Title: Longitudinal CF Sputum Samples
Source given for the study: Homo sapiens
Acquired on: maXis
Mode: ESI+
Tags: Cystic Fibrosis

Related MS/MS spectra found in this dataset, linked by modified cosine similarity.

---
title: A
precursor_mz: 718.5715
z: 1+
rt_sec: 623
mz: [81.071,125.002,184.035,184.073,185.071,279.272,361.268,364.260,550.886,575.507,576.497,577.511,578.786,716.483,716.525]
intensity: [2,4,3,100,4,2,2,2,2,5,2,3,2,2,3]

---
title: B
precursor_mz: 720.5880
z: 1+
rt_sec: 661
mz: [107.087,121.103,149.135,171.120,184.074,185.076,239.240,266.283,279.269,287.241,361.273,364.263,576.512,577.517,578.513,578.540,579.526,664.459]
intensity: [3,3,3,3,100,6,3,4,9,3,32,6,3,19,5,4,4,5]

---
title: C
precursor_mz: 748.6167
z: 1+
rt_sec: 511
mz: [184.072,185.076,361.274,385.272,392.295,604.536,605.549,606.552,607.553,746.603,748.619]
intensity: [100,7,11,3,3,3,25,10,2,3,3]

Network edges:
B to C: +28.029, +C2H4
A to C: +30.045, +C2H6

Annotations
C: Level 3: PC O-34:0 | C42H86NO7P | [M+H]+.
B: [M+H]+ of PC O-32:0, C40H82NO7P (rule-based lipid annotation).
A: ether phosphatidylcholine; PC O-32:1; C40H80NO7P; [M+H]+.
